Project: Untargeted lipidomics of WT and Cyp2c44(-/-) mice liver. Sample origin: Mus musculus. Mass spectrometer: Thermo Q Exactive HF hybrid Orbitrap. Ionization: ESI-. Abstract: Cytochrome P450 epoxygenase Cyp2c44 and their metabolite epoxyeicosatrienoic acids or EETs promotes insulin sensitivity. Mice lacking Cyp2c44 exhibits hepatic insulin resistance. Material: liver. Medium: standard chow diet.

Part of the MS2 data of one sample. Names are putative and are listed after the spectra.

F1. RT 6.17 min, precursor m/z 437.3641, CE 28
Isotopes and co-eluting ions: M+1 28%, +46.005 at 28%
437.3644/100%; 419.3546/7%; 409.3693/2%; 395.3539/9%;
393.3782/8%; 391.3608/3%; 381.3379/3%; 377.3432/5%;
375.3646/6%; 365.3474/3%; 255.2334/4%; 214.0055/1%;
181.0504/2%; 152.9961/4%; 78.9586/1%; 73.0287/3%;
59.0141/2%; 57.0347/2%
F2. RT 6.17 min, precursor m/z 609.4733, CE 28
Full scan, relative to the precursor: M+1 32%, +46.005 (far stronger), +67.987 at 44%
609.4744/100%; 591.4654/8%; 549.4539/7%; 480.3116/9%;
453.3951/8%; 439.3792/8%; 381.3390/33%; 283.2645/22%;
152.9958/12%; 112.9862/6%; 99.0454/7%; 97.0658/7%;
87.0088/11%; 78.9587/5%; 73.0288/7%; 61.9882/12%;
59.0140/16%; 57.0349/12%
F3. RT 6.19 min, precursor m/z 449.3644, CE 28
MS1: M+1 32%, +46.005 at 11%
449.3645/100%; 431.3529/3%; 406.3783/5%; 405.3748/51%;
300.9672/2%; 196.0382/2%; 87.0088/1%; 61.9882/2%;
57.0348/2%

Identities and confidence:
F1 (437.3641): The ion is C27H49O4-. Confidence 1.00.
Fragment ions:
  437.3644: precursor
  419.3546: C27H47O3- (H2O lost)
  409.3693: C26H49O3- (CO lost)
  395.3539: C25H47O3- (C2H2O lost)
  381.3379: C24H45O3- (C3H4O lost)
  377.3432: C25H45O2- (C2H4O2 lost)
  375.3646: C26H47O- (CH2O3 lost)
  255.2334: C16H31O2- (C11H18O2 lost)
  73.0287: C3H5O2-
  59.0141: C2H3O2-
  57.0347: C3H5O-
F2 (609.4733): Precursor ion composition C36H65O7-; no structure assigned.
Fragment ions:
  609.4744: precursor
  591.4654: C36H63O6- (H2O lost)
  549.4539: C34H61O5- (C2H4O2 lost)
  453.3951: C28H53O4- (C8H12O3 lost)
  439.3792: C27H51O4- (C9H14O3 lost)
  381.3390: C24H45O3-
  283.2645: C18H35O2-
  99.0454: C5H7O2-
  97.0658: C6H9O-
  87.0088: C3H3O3-
  73.0288: C3H5O2-
  59.0140: C2H3O2-
  57.0349: C3H5O-
F3 (449.3644): Ion C28H49O4-, likely [M-H]- of C28H50O4; structure open. Likely class: Fatty Acyls.
Candidates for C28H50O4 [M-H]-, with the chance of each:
  CCCCCCCCCCCCCCCCC1(C(=O)O)CC=CCC1(CC(C)C)C(=O)O (0.06)
  1-heptadecyl-2-propylcyclohex-4-ene-1,2-dicarboxylic acid, CCCCCCCCCCCCCCCCCC1(C(=O)O)CC=CCC1(CCC)C(=O)O (0.03)
  something else (0.91)
Fragment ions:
  449.3645: precursor
  431.3529: C28H47O3- (H2O lost)
  405.3748: C27H49O2- (CO2 lost)
